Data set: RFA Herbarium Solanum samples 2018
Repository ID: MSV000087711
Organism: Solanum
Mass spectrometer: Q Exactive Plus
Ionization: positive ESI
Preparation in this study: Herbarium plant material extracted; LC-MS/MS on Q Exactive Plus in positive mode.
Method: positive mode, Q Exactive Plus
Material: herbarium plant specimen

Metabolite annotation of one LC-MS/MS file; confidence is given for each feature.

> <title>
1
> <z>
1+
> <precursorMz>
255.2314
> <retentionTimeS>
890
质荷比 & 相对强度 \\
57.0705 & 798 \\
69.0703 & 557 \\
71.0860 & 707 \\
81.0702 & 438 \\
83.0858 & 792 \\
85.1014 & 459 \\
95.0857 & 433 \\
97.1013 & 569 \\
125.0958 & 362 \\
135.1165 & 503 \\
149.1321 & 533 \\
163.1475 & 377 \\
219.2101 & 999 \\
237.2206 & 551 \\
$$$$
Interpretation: Composition C16H31O2+; not identified further.
Peaks: 57.0705 = C4H9+; 69.0703 = C5H9+; 71.0860 = C5H11+; 81.0702 = C6H9+; 83.0858 = C6H11+; 85.1014 = C6H13+; 95.0857 = C7H11+; 97.1013 = C7H13+; 125.0958 = C8H13O+; 135.1165 = C10H15+; 219.2101 = C16H27+ (loss of 2 H2O); 237.2206 = C16H29O+ (loss of H2O)

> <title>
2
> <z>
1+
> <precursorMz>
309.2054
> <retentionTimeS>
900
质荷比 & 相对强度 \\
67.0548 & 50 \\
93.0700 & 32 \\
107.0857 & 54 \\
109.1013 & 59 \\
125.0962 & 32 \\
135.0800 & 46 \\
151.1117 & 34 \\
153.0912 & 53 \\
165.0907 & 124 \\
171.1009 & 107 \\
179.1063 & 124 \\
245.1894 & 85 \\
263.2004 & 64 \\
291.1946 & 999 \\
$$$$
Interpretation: Level 3: related to FA 18:3;O2, with -H2 (-2.0157 Da). Ion C18H29O4+, neutral C18H28O4. Treat the relationship as a lead only.
Peaks: 93.0700 = C7H9+; 107.0857 = C8H11+; 109.1013 = C8H13+; 125.0962 = C8H13O+; 135.0800 = C9H11O+; 151.1117 = C10H15O+; 245.1894 = C17H25O+ (loss of CH2O2 + H2O); 263.2004 = C17H27O2+ (loss of CH2O2); 291.1946 = C18H27O3+ (loss of H2O)

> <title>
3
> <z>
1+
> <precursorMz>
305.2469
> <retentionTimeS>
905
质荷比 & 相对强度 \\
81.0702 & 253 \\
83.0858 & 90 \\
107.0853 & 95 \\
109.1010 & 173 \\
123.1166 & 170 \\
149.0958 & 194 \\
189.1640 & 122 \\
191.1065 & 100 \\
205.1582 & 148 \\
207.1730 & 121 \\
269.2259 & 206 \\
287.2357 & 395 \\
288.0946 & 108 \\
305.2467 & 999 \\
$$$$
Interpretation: Likely formula C20H32O2 ([M+H]+, ion C20H33O2+).
Peaks: 81.0702 = C6H9+; 83.0858 = C6H11+; 107.0853 = C8H11+; 109.1010 = C8H13+; 123.1166 = C9H15+; 149.0958 = C10H13O+; 189.1640 = C14H21+; 191.1065 = C12H15O2+; 205.1582 = C14H21O+; 269.2259 = C20H29+ (loss of 2 H2O); 287.2357 = C20H31O+ (loss of H2O); 305.2467 = precursor

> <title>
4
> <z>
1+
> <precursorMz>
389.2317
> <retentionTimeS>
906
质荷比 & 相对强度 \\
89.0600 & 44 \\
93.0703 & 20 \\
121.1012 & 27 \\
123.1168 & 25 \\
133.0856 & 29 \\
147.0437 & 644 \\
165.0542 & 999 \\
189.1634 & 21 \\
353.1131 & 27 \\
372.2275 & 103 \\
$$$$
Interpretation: Tentative composition C23H33O5+.
Peaks: 147.0437 = C9H7O2+; 165.0542 = C9H9O3+

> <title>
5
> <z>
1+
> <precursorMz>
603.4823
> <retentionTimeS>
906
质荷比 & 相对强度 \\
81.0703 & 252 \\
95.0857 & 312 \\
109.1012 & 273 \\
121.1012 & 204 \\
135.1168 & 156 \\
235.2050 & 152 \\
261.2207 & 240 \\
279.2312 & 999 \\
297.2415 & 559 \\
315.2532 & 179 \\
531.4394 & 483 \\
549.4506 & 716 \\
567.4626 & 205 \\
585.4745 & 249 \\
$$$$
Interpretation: Likely formula C34H66O8 ([M+H]+, ion C34H67O8+).
Peaks: 81.0703 = C6H9+; 95.0857 = C7H11+; 109.1012 = C8H13+; 121.1012 = C9H13+; 135.1168 = C10H15+; 235.2050 = C16H27O+; 261.2207 = C18H29O+; 279.2312 = C18H31O2+; 297.2415 = C18H33O3+; 315.2532 = C18H35O4+; 531.4394 = C34H59O4+ (loss of H8O4); 549.4506 = C34H61O5+ (loss of 3 H2O); 567.4626 = C34H63O6+ (loss of 2 H2O)

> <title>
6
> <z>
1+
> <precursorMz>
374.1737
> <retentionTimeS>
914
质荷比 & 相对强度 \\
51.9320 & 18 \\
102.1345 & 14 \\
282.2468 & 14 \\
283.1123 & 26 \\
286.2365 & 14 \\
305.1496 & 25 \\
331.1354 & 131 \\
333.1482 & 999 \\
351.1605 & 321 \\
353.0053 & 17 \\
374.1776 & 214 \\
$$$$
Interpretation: Unassigned.

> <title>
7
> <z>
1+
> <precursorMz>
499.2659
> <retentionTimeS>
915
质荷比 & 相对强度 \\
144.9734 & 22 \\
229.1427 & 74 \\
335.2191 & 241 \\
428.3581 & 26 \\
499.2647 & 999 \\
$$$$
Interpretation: Composition C27H40NaO7+; not identified further.
Peaks: 144.9734 = C2H2NaO6+; 229.1427 = C12H21O4+; 335.2191 = C18H32NaO4+; 499.2647 = precursor

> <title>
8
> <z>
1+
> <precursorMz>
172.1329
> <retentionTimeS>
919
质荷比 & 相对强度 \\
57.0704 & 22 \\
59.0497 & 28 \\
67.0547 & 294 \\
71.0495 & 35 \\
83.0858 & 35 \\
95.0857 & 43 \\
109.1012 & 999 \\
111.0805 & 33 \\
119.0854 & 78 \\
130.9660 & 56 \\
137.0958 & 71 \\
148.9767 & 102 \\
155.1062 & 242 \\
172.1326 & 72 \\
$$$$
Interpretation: Likely formula C9H14O2 ([M+NH4]+, ion C9H18NO2+).
Peaks: 67.0547 = C5H7+; 95.0857 = C7H11+ (loss of C2H7NO2); 109.1012 = C8H13+ (loss of CH5NO2); 119.0854 = C9H11+ (loss of 2 H2O + NH3); 137.0958 = C9H13O+ (loss of H2O + NH3); 155.1062 = C9H15O2+ (loss of NH3); 172.1326 = precursor

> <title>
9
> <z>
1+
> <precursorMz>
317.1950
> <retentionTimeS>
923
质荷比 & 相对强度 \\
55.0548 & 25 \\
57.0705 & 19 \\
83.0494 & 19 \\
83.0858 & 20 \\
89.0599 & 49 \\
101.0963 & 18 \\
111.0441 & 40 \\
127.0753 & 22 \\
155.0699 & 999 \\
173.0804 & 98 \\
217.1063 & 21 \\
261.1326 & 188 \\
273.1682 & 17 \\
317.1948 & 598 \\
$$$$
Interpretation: Tentative composition C16H29O6+.
Peaks: 89.0599 = C4H9O2+; 111.0441 = C6H7O2+; 155.0699 = C8H11O3+; 173.0804 = C8H13O4+; 261.1326 = C12H21O6+ (loss of C4H8); 317.1948 = precursor

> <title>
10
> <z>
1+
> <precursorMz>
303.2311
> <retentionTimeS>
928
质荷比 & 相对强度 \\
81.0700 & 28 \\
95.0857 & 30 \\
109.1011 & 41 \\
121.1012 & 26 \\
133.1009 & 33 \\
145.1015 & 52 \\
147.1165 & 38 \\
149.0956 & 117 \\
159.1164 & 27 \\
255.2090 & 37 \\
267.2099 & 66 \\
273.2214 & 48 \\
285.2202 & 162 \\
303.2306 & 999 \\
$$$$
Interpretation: Composition C20H31O2+; not identified further.
Peaks: 81.0700 = C6H9+; 95.0857 = C7H11+; 109.1011 = C8H13+; 121.1012 = C9H13+; 133.1009 = C10H13+; 145.1015 = C11H13+; 147.1165 = C11H15+; 149.0956 = C10H13O+; 159.1164 = C12H15+; 267.2099 = C20H27+ (loss of 2 H2O); 273.2214 = C19H29O+ (loss of CH2O); 285.2202 = C20H29O+ (loss of H2O); 303.2306 = precursor

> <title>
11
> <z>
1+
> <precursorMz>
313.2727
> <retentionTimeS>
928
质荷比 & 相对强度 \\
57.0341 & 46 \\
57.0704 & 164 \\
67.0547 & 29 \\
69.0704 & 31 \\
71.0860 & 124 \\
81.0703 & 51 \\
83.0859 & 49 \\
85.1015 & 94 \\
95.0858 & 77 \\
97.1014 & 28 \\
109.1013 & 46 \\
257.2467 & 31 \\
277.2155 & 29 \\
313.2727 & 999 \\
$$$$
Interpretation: Lipid MG 16:0 (C19H38O4, [M+H-H2O]+); chains and positions are not fixed.
Peaks: 57.0341 = C3H5O+; 57.0704 = C4H9+; 67.0547 = C5H7+; 69.0704 = C5H9+; 71.0860 = C5H11+; 81.0703 = C6H9+; 83.0859 = C6H11+; 85.1015 = C6H13+; 95.0858 = C7H11+; 97.1014 = C7H13+; 109.1013 = C8H13+; 257.2467 = C16H33O2+ (loss of C3H4O); 313.2727 = precursor

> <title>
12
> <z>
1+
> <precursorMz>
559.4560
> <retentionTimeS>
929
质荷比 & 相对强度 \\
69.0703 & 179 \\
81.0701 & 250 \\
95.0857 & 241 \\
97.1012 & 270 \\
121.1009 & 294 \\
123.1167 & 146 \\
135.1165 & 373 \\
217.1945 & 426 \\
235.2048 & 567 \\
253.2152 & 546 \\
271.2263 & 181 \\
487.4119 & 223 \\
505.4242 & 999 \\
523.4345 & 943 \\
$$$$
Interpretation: Likely formula C32H62O7 ([M+H]+, ion C32H63O7+). Likely class: Fatty Acyls.
Candidates for C32H62O7 [M+H]+, with the chance of each: O=C(O)CCCCCCCCC(O)CCCCCCOC(=O)CCCCCCCCC(O)CCCCCCO (0.10); O=C(O)CCCCCCCCC(CCCCCCO)OC(=O)CCCCCCCCC(O)CCCCCCO (0.06); not listed (0.84)
Peaks: 69.0703 = C5H9+; 81.0701 = C6H9+; 95.0857 = C7H11+; 97.1012 = C7H13+; 121.1009 = C9H13+; 123.1167 = C9H15+; 135.1165 = C10H15+; 217.1945 = C16H25+; 235.2048 = C16H27O+; 253.2152 = C16H29O2+; 271.2263 = C16H31O3+; 505.4242 = C32H57O4+ (loss of 3 H2O); 523.4345 = C32H59O5+ (loss of 2 H2O)
